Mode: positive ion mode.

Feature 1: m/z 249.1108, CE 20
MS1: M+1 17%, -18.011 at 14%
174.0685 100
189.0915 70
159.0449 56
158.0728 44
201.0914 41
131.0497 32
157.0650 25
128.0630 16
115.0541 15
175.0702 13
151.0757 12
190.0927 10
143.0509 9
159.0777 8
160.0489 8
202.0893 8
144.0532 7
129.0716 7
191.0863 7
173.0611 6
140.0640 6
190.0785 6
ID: The ion is C14H17O4+. Estimated probability 1.00. tR 24 s.
Fragment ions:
115.0541 C9H7+ (loss of C5H10O4)
128.0630 C10H8+•
131.0497 C9H7O+ (loss of C5H10O3)
151.0757 C9H11O2+ (loss of C5H6O2)
157.0650 C11H9O+ (loss of C3H8O3)
158.0728 C11H10O+•
159.0449 C10H7O2+ (loss of C4H10O2)
174.0685 C11H10O2+•
189.0915 C12H13O2+ (loss of C2H4O2)
201.0914 C13H13O2+ (loss of CH4O2)

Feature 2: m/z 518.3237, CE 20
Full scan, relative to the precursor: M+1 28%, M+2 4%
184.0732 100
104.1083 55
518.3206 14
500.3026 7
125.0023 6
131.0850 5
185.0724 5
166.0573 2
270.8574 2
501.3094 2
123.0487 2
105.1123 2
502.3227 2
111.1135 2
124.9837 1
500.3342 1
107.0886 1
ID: Level 3: LPC 18:3 | C26H48NO7P | [M+H]+. tR 84 s.
Fragment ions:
131.0850 C10H11+
184.0732 C5H15NO4P+
518.3206 precursor

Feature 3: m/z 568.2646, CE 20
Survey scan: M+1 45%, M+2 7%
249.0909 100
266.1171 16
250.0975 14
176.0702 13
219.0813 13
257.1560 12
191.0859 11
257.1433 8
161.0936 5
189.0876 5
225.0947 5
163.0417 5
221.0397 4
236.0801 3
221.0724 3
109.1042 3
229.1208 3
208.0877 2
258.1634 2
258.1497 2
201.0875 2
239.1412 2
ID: Ion C29H33F3N7O2+; neutral C29H32F3N7O2, RDBE 16; structure open. tR 107 s.
Fragment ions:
257.1433 C16H18FN2+
257.1560 C12H19F2N4+

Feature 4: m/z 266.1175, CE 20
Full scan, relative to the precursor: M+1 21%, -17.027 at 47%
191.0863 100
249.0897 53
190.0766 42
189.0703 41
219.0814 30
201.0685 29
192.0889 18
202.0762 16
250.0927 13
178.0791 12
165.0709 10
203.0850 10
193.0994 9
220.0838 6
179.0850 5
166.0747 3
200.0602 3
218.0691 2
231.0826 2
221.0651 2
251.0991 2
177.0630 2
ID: Anonaine, C17H15NO2, [M+H]+, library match (level 2). SMILES C1Oc2cc3c4c(c2O1)-c1ccccc1CC4NCC3. tR 20 s.
Fragment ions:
165.0709 C13H9+ (loss of C4H7NO2)
189.0703 C15H9+ (loss of C2H7NO2)
190.0766 C15H10+•
191.0863 C15H11+ (loss of C2H5NO2)
203.0850 C16H11+ (loss of CH5NO2)
219.0814 C16H11O+ (loss of CH5NO)
249.0897 C17H13O2+ (loss of NH3)

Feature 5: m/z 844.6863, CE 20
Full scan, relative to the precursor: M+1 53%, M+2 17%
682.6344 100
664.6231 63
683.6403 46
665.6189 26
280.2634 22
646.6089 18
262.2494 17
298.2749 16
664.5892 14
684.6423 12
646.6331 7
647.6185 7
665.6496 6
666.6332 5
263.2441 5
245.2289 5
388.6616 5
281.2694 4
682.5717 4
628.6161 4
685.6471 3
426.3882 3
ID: C48H94NO10+; most likely C48H93NO10 as [M+H]+. No structure assigned. Estimated probability 0.93. tR 318 s.
Fragment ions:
280.2634 C18H34NO+
298.2749 C18H36NO2+
646.6089 C46H78O+•
664.5892 C41H78NO5+ (loss of C7H16O5)
664.6231 C42H82NO4+ (loss of C6H12O6)
665.6189 C46H81O2+ (loss of C2H13NO8)
682.6344 C42H84NO5+ (loss of C6H10O5)

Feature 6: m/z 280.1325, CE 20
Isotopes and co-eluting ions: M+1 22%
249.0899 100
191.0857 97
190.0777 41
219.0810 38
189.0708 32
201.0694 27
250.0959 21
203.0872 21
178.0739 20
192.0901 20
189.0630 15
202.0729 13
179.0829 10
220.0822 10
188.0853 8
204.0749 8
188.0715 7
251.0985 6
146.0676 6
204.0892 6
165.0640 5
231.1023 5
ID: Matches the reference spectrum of Remerine. Formula C18H17NO2, ion [M+H]+, structure CN1CCc2cc3c(c4c2C1Cc1ccccc1-4)OCO3. tR 19 s.
Fragment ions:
189.0708 C15H9+ (loss of C3H9NO2)
190.0777 C15H10+•
191.0857 C15H11+ (loss of C3H7NO2)
201.0694 C16H9+ (loss of C2H9NO2)
219.0810 C16H11O+ (loss of C2H7NO)
249.0899 C17H13O2+ (loss of CH5N)

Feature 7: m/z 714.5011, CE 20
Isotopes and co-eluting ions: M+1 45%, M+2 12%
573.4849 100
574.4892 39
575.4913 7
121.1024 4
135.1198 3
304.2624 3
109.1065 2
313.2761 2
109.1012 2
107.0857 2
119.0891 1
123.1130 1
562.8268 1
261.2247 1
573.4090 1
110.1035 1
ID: The ion is C39H73NO8P+. Estimated probability 1.00. tR 240 s.
Fragment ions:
573.4849 C37H65O4+ (loss of C2H8NO4P)

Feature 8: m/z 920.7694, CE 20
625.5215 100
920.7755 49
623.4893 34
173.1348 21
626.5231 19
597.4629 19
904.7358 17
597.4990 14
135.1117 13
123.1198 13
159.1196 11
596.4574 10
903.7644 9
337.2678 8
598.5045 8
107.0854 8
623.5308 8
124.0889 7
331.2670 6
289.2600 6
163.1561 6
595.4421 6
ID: The ion is C59H102NO6+. Estimated probability 1.00. tR 469 s.
Fragment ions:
107.0854 C8H11+
598.5045 C35H68NO6+
623.4893 C40H65NO4+•
625.5215 C41H69O4+
904.7358 C58H98NO6+ (loss of CH4)
920.7755 precursor

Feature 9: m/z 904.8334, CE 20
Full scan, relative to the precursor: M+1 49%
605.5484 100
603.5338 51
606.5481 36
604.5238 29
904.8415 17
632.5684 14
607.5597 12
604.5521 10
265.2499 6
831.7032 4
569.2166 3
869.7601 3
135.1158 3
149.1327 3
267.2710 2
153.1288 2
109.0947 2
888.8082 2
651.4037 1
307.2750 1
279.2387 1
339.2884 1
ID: The ion is C57H110NO6+. Likely class: Glycerolipids. Estimated probability 1.00. tR 561 s.
Fragment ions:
603.5338 C39H71O4+
604.5521 C35H74NO6+
605.5484 C39H73O4+
606.5481 C38H72NO4+
904.8415 precursor

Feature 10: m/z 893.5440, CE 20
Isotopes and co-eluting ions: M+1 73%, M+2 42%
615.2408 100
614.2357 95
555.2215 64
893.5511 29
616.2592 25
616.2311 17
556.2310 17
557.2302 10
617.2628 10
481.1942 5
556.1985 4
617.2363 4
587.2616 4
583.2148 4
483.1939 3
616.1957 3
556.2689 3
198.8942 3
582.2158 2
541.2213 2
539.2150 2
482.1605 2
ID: Unknown. tR 340 s.

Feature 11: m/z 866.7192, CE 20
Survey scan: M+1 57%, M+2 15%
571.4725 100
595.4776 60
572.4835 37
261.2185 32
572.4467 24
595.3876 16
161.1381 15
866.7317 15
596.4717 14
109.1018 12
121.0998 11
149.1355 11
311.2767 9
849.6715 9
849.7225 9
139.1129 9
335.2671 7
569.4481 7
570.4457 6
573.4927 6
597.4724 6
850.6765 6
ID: The ion is C55H96NO6+. Estimated probability 0.94. tR 442 s.
Fragment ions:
109.1018 C8H13+
571.4725 C37H63O4+
572.4467 C36H60O5+•
572.4835 C37H64O4+•
595.4776 C35H65NO6+•
866.7317 precursor

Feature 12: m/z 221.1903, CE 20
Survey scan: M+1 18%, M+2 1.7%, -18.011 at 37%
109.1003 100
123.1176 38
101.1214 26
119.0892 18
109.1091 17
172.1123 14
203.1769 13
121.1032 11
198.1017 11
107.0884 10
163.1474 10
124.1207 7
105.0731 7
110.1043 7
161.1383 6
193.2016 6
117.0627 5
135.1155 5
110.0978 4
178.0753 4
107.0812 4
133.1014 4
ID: The ion is C15H25O+. Estimated probability 0.99. tR 157 s.
Structure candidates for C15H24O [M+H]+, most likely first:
b-Caryophyllene oxide, C=C1CCC2OC2(C)CCC2C1CC2(C)C (0.10)
2,6,6,9-tetramethylcycloundeca-2,4,8-trien-1-ol, CC1=CCC(C)(C)C=CC=C(C)C(O)CC1 (0.04)
3-methyl-5-(2,6,6-trimethylcyclohexen-1-yl)pent-1-yn-3-ol, C#CC(C)(O)CCC1=C(C)CCCC1(C)C (0.03)
other (0.83)
Fragment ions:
109.1003 C8H13+ (loss of C7H12O)
123.1176 C9H15+ (loss of C6H10O)
163.1474 C12H19+ (loss of C3H6O)

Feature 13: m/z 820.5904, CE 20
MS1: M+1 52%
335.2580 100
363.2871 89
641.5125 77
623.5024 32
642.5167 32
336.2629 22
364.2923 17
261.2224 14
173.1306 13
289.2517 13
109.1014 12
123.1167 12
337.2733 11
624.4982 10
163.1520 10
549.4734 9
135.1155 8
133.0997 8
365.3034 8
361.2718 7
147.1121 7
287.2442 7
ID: [M+NH4]+ of MGDG 18:3_20:3, C47H78O10 (rule-based lipid annotation). tR 246 s.
Fragment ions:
109.1014 C8H13+
123.1167 C9H15+
261.2224 C18H29O+
289.2517 C20H33O+
335.2580 C21H35O3+
337.2733 C21H37O3+
361.2718 C23H37O3+
363.2871 C23H39O3+
365.3034 C23H41O3+
549.4734 C31H65O7+
623.5024 C41H67O4+ (loss of C6H15NO6)
624.4982 C40H66NO4+ (loss of C7H16O6)
641.5125 C41H69O5+ (loss of C6H13NO5)

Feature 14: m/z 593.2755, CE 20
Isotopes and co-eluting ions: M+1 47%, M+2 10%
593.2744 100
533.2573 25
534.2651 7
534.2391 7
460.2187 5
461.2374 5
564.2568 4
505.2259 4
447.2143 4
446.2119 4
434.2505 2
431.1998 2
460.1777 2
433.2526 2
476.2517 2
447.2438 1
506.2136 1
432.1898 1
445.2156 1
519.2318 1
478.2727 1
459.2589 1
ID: Unassigned. tR 135 s.

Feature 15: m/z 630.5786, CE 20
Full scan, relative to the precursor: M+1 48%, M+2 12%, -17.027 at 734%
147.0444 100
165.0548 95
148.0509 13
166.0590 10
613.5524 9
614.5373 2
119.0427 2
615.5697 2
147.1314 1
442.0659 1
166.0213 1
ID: C41H76NO3+; most likely C41H72O3 as [M+NH4]+. No structure assigned. Estimated probability 0.98. tR 445 s.
Structure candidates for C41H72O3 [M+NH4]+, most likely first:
Randilongin, CCCCCCCCCCCCCCCCCCCCCCCCCCCCCCCCOC(=O)C=Cc1ccc(O)cc1 (0.46)
other (0.54)
Fragment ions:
147.0444 C9H7O2+
148.0509 C9H8O2+•
165.0548 C9H9O3+
613.5524 C41H73O3+ (loss of NH3)

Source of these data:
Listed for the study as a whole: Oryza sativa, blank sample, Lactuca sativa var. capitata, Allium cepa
Mass spectrometer: Waters Xevo G2 Q-Tof
This injection: organism: Lindera praecox; tissue: leaf, stem
Project: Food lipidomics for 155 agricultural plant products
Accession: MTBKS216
